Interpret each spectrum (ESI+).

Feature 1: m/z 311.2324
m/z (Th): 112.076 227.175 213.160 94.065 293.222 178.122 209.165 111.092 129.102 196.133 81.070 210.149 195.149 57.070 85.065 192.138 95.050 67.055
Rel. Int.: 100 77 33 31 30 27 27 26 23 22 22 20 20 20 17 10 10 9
label: [C6H10NO+ loss of C11H21NO2] [C12H23N2O2+ loss of C5H8O] [C11H21N2O2+ loss of C6H10O] [C6H8N+] [C17H29N2O2+ loss of H2O] [C11H16NO+ loss of C6H15NO2] [C12H21N2O+ loss of C5H10O2] [C6H11N2+] [C6H13N2O+ loss of C11H18O2] [C11H18NO2+ loss of C6H13NO] [C6H9+] [C12H20NO2+ loss of C5H11NO] [C11H19N2O+ loss of C6H12O2] [C4H9+] [C5H9O+] [C12H18NO+ loss of C5H13NO2] [C6H7O+] [C5H7+]
Annotation: The ion is C17H31N2O3+. Confidence 0.99. Elutes at 3.1 min.

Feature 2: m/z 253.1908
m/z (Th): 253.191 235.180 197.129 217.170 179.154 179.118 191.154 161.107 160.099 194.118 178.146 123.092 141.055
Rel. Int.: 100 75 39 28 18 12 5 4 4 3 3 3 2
label: [precursor] [C14H23N2O+ loss of H2O] [C10H17N2O2+ loss of C4H8] [C14H21N2+ loss of 2 H2O] [C11H19N2+ loss of C3H6O2] [C10H15N2O+ loss of C4H10O] [C12H19N2+ loss of C2H6O2] - - [C11H16NO2+ loss of C3H9N] - - -
Annotation: The ion is C14H25N2O2+. Likely class: Benzene and substituted derivatives. Confidence 1.00. Elutes at 3.0 min.

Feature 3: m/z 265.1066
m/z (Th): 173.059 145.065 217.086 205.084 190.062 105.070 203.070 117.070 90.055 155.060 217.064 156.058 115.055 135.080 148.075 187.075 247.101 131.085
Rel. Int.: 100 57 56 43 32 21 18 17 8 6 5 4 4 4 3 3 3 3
label: [C11H9O2+ loss of C3H8O3] [C10H9O+ loss of C4H8O4] [C13H13O3+ loss of CH4O2] - [C11H10O3+•] [C8H9+ loss of C6H8O5] [C12H11O3+ loss of C2H6O2] [C9H9+ loss of C5H8O5] - - - - - - - - - -
Annotation: The ion is C14H17O5+. Confidence 1.00. Elutes at 3.1 min.

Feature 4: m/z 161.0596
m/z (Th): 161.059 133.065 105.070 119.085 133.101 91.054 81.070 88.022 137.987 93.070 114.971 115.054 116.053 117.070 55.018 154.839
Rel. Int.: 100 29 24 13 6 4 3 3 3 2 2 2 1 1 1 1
label: [precursor] [C9H9O+ loss of CO] [C8H9+ loss of C2O2] - - [C7H7+ loss of C3H2O2] - - - - - [C9H7+ loss of CH2O2] - [C9H9+ loss of CO2] - -
Annotation: The ion is C10H9O2+. Confidence 1.00. Elutes at 2.9 min.

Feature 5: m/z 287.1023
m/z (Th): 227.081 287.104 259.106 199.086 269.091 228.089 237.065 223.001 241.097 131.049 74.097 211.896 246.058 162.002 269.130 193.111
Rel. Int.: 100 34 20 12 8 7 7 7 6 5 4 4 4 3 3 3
label: [C13H11N2O2+ loss of C2H4O2] [precursor] - [C12H11N2O+ loss of C3H4O3] - - - - [C14H13N2O2+ loss of CH2O2] [C9H7O+ loss of C6H8N2O3] - - - - - -
Annotation: The ion is C15H15N2O4+. Confidence 0.94. Elutes at 3.0 min.

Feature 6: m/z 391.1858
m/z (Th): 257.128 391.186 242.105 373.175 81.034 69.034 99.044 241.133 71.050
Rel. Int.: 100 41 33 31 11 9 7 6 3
label: [C15H17N2O2+ loss of C5H10O4] [precursor] [C14H14N2O2+•] [C20H25N2O5+ loss of H2O] [C5H5O+] [C4H5O+] [C5H7O2+] [C15H17N2O+ loss of C5H10O5] -
Annotation: Ion C20H27N2O6+, likely [M+H]+ of C20H26N2O6; structure open. Confidence 0.77. Elutes at 3.1 min.

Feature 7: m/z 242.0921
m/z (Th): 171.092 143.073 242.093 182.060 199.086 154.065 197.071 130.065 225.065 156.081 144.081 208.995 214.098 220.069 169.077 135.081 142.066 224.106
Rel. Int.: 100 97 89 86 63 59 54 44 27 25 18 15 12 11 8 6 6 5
label: [C11H11N2+ loss of C2HNO2] [C10H9N+•] [precursor] [C12H8NO+ loss of CH4N2O] [C12H11N2O+ loss of HNCO] [C11H8N+ loss of C2H4N2O2] [C12H9N2O+ loss of CH3NO] [C9H8N+ loss of C4H4N2O2] - [C11H10N+ loss of C2H2N2O2] [C10H10N+ loss of C3H2N2O2] - [C12H12N3O+ loss of CO] - [C11H9N2+ loss of C2H3NO2] - [C10H8N+ loss of C3H4N2O2] -
Annotation: Ion C13H12N3O2+, likely [M+H]+ of C13H11N3O2; structure open. Confidence 0.75. Elutes at 3.0 min.
Possible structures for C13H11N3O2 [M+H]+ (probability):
0.47 O=C1NC(=O)N2Cc3[nH]c4ccccc4c3CC12
0.53 none of these

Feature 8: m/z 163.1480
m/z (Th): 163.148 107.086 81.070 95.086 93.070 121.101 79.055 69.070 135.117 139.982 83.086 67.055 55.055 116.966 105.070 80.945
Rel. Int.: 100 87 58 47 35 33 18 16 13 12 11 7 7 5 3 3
label: [precursor] [C8H11+ loss of C4H8] [C6H9+ loss of C6H10] [C7H11+ loss of C5H8] [C7H9+ loss of C5H10] [C9H13+ loss of C3H6] [C6H7+ loss of C6H12] [C5H9+ loss of C7H10] [C10H15+ loss of C2H4] - [C6H11+ loss of C6H8] [C5H7+ loss of C7H12] [C4H7+ loss of C8H12] - - -
Annotation: The ion is C12H19+. Confidence 1.00. Elutes at 3.0 min.

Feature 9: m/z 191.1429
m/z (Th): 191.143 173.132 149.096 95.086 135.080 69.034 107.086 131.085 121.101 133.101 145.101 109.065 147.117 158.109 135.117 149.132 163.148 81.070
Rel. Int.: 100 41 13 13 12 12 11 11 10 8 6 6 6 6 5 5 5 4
label: [precursor] [C13H17+ loss of H2O] [C10H13O+ loss of C3H6] [C7H11+ loss of C6H8O] [C9H11O+ loss of C4H8] [C4H5O+ loss of C9H14] [C8H11+ loss of C5H8O] [C10H11+ loss of C3H8O] [C9H13+ loss of C4H6O] [C10H13+ loss of C3H6O] [C11H13+ loss of C2H6O] [C7H9O+ loss of C6H10] [C11H15+ loss of C2H4O] [C12H14+•] [C10H15+ loss of C3H4O] [C11H17+ loss of C2H2O] [C12H19+ loss of CO] [C6H9+ loss of C7H10O]
Annotation: The ion is C13H19O+. Confidence 1.00. Elutes at 2.9 min.

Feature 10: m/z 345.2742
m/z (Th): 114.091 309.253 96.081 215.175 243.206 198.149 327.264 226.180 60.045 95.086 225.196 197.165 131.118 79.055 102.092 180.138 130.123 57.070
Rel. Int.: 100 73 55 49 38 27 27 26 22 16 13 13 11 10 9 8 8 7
label: [C6H12NO+] [C18H33N2O2+ loss of 2 H2O] [C6H10N+] [C11H23N2O2+ loss of C7H14O2] [C13H27N2O2+ loss of C5H10O2] [C11H20NO2+ loss of C7H17NO2] [C18H35N2O3+ loss of H2O] [C13H24NO2+ loss of C5H13NO2] [C2H6NO+] [C7H11+] [C13H25N2O+ loss of C5H12O3] [C11H21N2O+ loss of C7H16O3] [C6H15N2O+] [C6H7+] [C5H12NO+] [C11H18NO+ loss of C7H19NO3] [C7H16NO+] [C4H9+]
Annotation: Ion C18H37N2O4+, likely [M+H]+ of C18H36N2O4; structure open. Confidence 0.96. Elutes at 3.1 min.

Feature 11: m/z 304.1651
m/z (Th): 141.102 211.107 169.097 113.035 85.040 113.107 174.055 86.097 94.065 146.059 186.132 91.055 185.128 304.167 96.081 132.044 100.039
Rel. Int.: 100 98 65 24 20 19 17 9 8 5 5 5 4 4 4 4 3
label: [C7H13N2O+ loss of C9H9NO2] [C10H15N2O3+ loss of C6H7N] [C8H13N2O2+ loss of C8H9NO] [C4H5N2O2+ loss of C12H17NO] [C3H5N2O+] [C6H13N2+ loss of C10H9NO3] [C10H8NO2+ loss of C6H14N2O] [C5H12N+] [C6H8N+] [C9H8NO+ loss of C7H14N2O2] - [C7H7+] [C9H17N2O2+ loss of C7H5NO] [precursor] - - -
Annotation: Ion C16H22N3O3+, likely [M+H]+ of C16H21N3O3; structure open. Confidence 0.98. Elutes at 2.9 min.
Possible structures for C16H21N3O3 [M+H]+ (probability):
0.16 CC(C)CC1NC(=O)C(CC(=O)Nc2ccccc2)NC1=O (in silico)
0.84 none of these

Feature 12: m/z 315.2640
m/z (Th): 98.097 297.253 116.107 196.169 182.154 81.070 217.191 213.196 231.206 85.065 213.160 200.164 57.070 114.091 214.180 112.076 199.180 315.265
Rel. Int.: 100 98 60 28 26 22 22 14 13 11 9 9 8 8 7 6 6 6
label: [C6H12N+] [C17H33N2O2+ loss of H2O] [C6H14NO+ loss of C11H21NO2] [C12H22NO+ loss of C5H13NO2] [C11H20NO+ loss of C6H15NO2] [C6H9+] [C11H25N2O2+ loss of C6H10O] [C12H25N2O+ loss of C5H10O2] [C12H27N2O2+ loss of C5H8O] [C5H9O+] [C11H21N2O2+ loss of C6H14O] [C11H22NO2+ loss of C6H13NO] [C4H9+] [C6H12NO+] [C12H24NO2+ loss of C5H11NO] [C6H10NO+] [C11H23N2O+ loss of C6H12O2] [precursor]
Annotation: Ion C17H35N2O3+, likely [M+H]+ of C17H34N2O3; structure open. Confidence 0.86. Elutes at 3.1 min.

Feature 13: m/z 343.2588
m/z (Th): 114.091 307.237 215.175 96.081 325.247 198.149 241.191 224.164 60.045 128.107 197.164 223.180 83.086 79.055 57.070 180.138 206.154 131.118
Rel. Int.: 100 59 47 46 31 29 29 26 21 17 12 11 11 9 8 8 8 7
label: [C6H12NO+] - [C11H23N2O2+ loss of C7H12O2] [C6H10N+] - [C11H20NO2+ loss of C7H15NO2] [C13H25N2O2+ loss of C5H10O2] [C13H22NO2+ loss of C5H13NO2] [C2H6NO+] [C7H14NO+] [C11H21N2O+ loss of C7H14O3] - [C6H11+] [C6H7+] [C4H9+] [C11H18NO+ loss of C7H17NO3] - [C6H15N2O+]
Annotation: Ion C18H35N2O4+, likely [M+H]+ of C18H34N2O4; structure open. Confidence 0.97. Elutes at 2.9 min.

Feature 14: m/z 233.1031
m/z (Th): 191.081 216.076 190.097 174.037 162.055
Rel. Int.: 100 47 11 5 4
label: [C10H11N2O2+ loss of CH2N2] [C11H10N3O2+ loss of NH3] [C10H12N3O+ loss of HNCO] - [C9H8NO2+ loss of C2H5N3]
Annotation: Ion C11H13N4O2+, likely [M+H]+ of C11H12N4O2; structure open. Confidence 0.89. Elutes at 3.0 min.

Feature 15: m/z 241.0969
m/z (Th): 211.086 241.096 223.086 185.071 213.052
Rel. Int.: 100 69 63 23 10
label: [C13H11N2O+ loss of CH2O] [precursor] [C14H11N2O+ loss of H2O] [C11H9N2O+ loss of C3H4O] -
Annotation: Ion C14H13N2O2+, likely [M+H]+ of C14H12N2O2; structure open. Confidence 1.00. Elutes at 3.1 min.
Possible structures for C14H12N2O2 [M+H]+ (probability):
0.21 3-hydroxy-1-(9H-pyrido[3,4-b]indol-1-yl)propan-1-one, O=C(CCO)c1nccc2c1[nH]c1ccccc12 (in silico)
0.79 none of these

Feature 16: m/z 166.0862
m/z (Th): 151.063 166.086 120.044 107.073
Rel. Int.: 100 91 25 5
label: [C8H9NO2+•] [precursor] [C7H6NO+ loss of C2H6O] -
Annotation: Ion C9H12NO2+, likely [M+H]+ of C9H11NO2; structure open. Likely class: Benzene and substituted derivatives. Confidence 1.00. Elutes at 3.1 min.
Possible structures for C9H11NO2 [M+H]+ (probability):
0.48 methyl 4-(methylamino)benzoate, CNc1ccc(C(=O)OC)cc1
0.08 4-(Dimethylamino)benzoic acid, CN(C)c1ccc(C(=O)O)cc1
0.44 none of these

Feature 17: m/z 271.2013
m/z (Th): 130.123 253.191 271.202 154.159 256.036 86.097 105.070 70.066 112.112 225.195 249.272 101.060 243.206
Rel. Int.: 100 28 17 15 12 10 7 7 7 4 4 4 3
label: [C7H16NO+ loss of C7H11NO2] [C14H25N2O2+ loss of H2O] [precursor] [C10H20N+ loss of C4H7NO3] - [C5H12N+ loss of C9H15NO3] [C8H9+ loss of C6H18N2O3] [C4H8N+] [C7H14N+ loss of C7H13NO3] - - - -
Annotation: Ion C14H27N2O3+, likely [M+H]+ of C14H26N2O3; structure open. Confidence 0.88. Elutes at 3.0 min.

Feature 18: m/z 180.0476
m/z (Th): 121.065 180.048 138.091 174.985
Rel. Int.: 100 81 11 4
label: [C8H9O+ loss of CHNS] [precursor] - -
Annotation: The ion is C9H10NOS+. Confidence 0.99. Elutes at 3.0 min.

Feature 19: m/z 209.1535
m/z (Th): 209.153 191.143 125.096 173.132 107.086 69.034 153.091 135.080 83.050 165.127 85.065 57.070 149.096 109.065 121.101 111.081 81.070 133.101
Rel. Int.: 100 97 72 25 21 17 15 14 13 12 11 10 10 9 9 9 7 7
label: [precursor] [C13H19O+ loss of H2O] [C8H13O+ loss of C5H8O] [C13H17+ loss of 2 H2O] [C8H11+ loss of C5H10O2] [C4H5O+ loss of C9H16O] [C9H13O2+ loss of C4H8] [C9H11O+ loss of C4H10O] [C5H7O+ loss of C8H14O] [C11H17O+ loss of C2H4O] [C5H9O+ loss of C8H12O] [C4H9+ loss of C9H12O2] [C10H13O+ loss of C3H8O] [C7H9O+ loss of C6H12O] [C9H13+ loss of C4H8O2] [C7H11O+ loss of C6H10O] [C6H9+ loss of C7H12O2] [C10H13+ loss of C3H8O2]
Annotation: The ion is C13H21O2+. Confidence 1.00. Elutes at 3.0 min.
Possible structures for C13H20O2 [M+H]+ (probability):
0.19 CC(=O)C=CC12OC1(C)CCCC2(C)C
0.03 Theaspirone, CC1=CC(=O)CC(C)(C)C12CCC(C)O2
0.78 none of these

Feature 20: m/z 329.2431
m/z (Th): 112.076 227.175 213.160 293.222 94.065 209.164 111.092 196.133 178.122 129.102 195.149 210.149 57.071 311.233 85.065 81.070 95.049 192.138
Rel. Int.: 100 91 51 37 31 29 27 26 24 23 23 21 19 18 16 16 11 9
label: [C6H10NO+] [C12H23N2O2+ loss of C5H10O2] [C11H21N2O2+ loss of C6H12O2] [C17H29N2O2+ loss of 2 H2O] [C6H8N+] [C12H21N2O+ loss of C5H12O3] [C6H11N2+] [C11H18NO2+ loss of C6H15NO2] [C11H16NO+ loss of C6H17NO3] [C6H13N2O+] [C11H19N2O+ loss of C6H14O3] [C12H20NO2+ loss of C5H13NO2] [C4H9+] [C17H31N2O3+ loss of H2O] [C5H9O+] [C6H9+] [C6H7O+] -
Annotation: Ion C17H33N2O4+, likely [M+H]+ of C17H32N2O4; structure open. Confidence 0.98. Elutes at 3.1 min.

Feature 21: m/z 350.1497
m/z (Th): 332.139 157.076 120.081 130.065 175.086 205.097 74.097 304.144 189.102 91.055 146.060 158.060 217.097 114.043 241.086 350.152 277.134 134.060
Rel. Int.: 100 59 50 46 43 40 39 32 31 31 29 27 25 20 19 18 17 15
label: [C20H18N3O2+ loss of H2O] [C10H9N2+ loss of C10H11NO3] [C8H10N+] [C9H8N+] [C10H11N2O+ loss of C10H9NO2] [C11H13N2O2+ loss of C9H7NO] [C4H12N+] - [C11H13N2O+ loss of C9H7NO2] [C7H7+] [C9H8NO+] [C10H8NO+ loss of C10H12N2O2] [C12H13N2O2+ loss of C8H7NO] - [C15H13O3+ loss of C5H7N3] [precursor] [C18H17N2O+ loss of C2H3NO2] [C8H8NO+]
Annotation: Ion C20H20N3O3+, likely [M+H]+ of C20H19N3O3; structure open. Confidence 0.96. Elutes at 3.0 min.
Possible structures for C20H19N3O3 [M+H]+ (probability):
0.50 O=C1NC(Cc2ccccc2)C(=O)N2C1CC1(O)c3ccccc3NC21
0.06 O=C1NC(Cc2cn(O)c3ccccc23)C(=O)NC1Cc1ccccc1
0.44 none of these

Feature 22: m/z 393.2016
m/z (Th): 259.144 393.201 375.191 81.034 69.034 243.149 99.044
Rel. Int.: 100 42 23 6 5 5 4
label: [C15H19N2O2+ loss of C5H10O4] [precursor] [C20H27N2O5+ loss of H2O] [C5H5O+] [C4H5O+] [C15H19N2O+ loss of C5H10O5] -
Annotation: Ion C20H29N2O6+, likely [M+H]+ of C20H28N2O6; structure open. Likely class: Diazanaphthalenes. Confidence 0.99. Elutes at 3.0 min.
Possible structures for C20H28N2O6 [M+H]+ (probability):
0.49 Hunanamycin A, Cc1cc2c3c(c1C)C(C)(C)CCn3c(=O)c(=O)n2CC(O)C(O)C(O)CO
0.17 Cc1cc2nc(OCC(O)C(O)C(O)CO)c(=O)n3c2c(c1C)C(C)(C)CC3
0.34 none of these

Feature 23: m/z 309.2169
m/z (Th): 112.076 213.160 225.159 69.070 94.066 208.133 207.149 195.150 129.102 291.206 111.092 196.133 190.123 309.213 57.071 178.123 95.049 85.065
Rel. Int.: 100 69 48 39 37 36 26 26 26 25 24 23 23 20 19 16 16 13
label: [C6H10NO+ loss of C11H19NO2] [C11H21N2O2+ loss of C6H8O] [C12H21N2O2+ loss of C5H8O] [C5H9+] [C6H8N+] [C12H18NO2+ loss of C5H11NO] [C12H19N2O+ loss of C5H10O2] [C11H19N2O+ loss of C6H10O2] [C6H13N2O+ loss of C11H16O2] [C17H27N2O2+ loss of H2O] [C6H11N2+ loss of C11H18O3] [C11H18NO2+ loss of C6H11NO] [C12H16NO+ loss of C5H13NO2] - [C4H9+] [C11H16NO+ loss of C6H13NO2] [C6H7O+] [C5H9O+]
Annotation: Ion C17H29N2O3+, likely [M+H]+ of C17H28N2O3; structure open. Confidence 0.74. Elutes at 3.0 min.

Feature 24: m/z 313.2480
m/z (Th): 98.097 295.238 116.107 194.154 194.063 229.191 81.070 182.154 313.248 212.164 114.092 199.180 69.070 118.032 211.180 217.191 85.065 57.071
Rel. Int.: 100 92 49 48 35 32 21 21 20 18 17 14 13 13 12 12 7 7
label: [C6H12N+] [C17H31N2O2+ loss of H2O] [C6H14NO+ loss of C11H19NO2] [C12H20NO+ loss of C5H13NO2] - [C12H25N2O2+ loss of C5H8O] [C6H9+] [C11H20NO+ loss of C6H13NO2] [precursor] [C12H22NO2+ loss of C5H11NO] [C6H12NO+ loss of C11H21NO2] [C11H23N2O+ loss of C6H10O2] [C5H9+] - [C12H23N2O+ loss of C5H10O2] [C11H25N2O2+ loss of C6H8O] [C5H9O+] [C4H9+]
Annotation: The ion is C17H33N2O3+. Confidence 0.99. Elutes at 2.9 min.

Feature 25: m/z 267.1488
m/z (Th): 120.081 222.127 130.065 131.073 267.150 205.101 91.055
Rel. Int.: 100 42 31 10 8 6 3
label: [C8H10N+ loss of C9H9NO] [C16H16N+ loss of CH3NO] [C9H8N+ loss of C8H11NO] [C9H9N+•] [precursor] [C16H13+ loss of CH6N2O] -
Annotation: The ion is C17H19N2O+. Confidence 0.99. Elutes at 3.1 min.

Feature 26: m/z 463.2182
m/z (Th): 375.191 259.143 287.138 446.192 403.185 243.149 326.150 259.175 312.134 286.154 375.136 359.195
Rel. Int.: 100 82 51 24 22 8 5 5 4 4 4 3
label: [C20H27N2O5+ loss of C2H4N2O2] [C15H19N2O2+] [C16H19N2O3+ loss of C6H12N2O4] [C22H28N3O7+ loss of NH3] [C21H27N2O6+ loss of CH4N2O] [C15H19N2O+] [C18H20N3O3+ loss of C4H11NO4] - [C17H18N3O3+ loss of C5H13NO4] - - -
Annotation: The ion is C22H31N4O7+. Confidence 0.93. Elutes at 3.0 min.

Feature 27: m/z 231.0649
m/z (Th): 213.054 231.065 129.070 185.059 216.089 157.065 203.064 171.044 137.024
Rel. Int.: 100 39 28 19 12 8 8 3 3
label: [C13H9O3+ loss of H2O] [precursor] [C10H9+ loss of C3H2O4] [C12H9O2+ loss of CH2O2] - [C11H9O+ loss of C2H2O3] - - -
Annotation: Ion C13H11O4+, likely [M+H]+ of C13H10O4; structure open. Confidence 0.72. Elutes at 3.0 min.
Possible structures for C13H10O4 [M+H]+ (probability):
0.09 5-OH-3-methylnaphtho[2-3-c]furan-4,9-dione, Cc1occ2c1C(=O)C1C(O)=CC=CC1C2=O
0.03 Nocardione A, CC1CC2=C(O1)c1cccc(O)c1C(=O)C2=O
0.88 none of these

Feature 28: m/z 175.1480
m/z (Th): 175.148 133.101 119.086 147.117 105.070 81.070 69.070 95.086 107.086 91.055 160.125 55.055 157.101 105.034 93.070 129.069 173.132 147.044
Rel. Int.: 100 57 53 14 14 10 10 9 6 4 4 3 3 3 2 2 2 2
label: [precursor] [C10H13+ loss of C3H6] [C9H11+ loss of C4H8] [C11H15+ loss of C2H4] [C8H9+ loss of C5H10] [C6H9+ loss of C7H10] [C5H9+ loss of C8H10] [C7H11+ loss of C6H8] [C8H11+ loss of C5H8] [C7H7+ loss of C6H12] - [C4H7+ loss of C9H12] - - - - - -
Annotation: The ion is C13H19+. Confidence 1.00. Elutes at 3.0 min.
Possible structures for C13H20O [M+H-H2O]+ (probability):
0.12 2,5,5-trimethyl-1,3,6,7-tetrahydronaphthalen-2-ol, CC1(O)CC=C2C(=CCCC2(C)C)C1
0.03 CC1=CC2=CC(O)CC(C)(C)C2CC1 (in silico)
0.85 none of these

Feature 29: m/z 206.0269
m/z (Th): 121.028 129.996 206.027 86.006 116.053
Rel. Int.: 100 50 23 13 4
label: [C7H5O2+ loss of C3H3NS] [C4H4NO2S+ loss of C6H4] [precursor] [C3H4NS+ loss of C7H4O2] -
Annotation: Ion C10H8NO2S+, likely [M+H]+ of C10H7NO2S; structure open. Confidence 0.98. Elutes at 3.2 min.
Possible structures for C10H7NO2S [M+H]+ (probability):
0.44 (4-hydroxyphenyl)-(1,3-thiazol-2-yl)methanone, O=C(c1ccc(O)cc1)c1nccs1
0.32 (2-hydroxyphenyl)-(1,3-thiazol-2-yl)methanone, O=C(c1nccs1)c1ccccc1O
0.24 none of these

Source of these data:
Organism: Streptomyces sp.
Mass spectrometer: Q Exactive HF
Study design: Non-targeted metabolomics of extracts from Streptomyces isolates, intended for natural product discovery in a teaching class. Extracts of several isolates are compared with a media blank and a QC mix.
Dataset: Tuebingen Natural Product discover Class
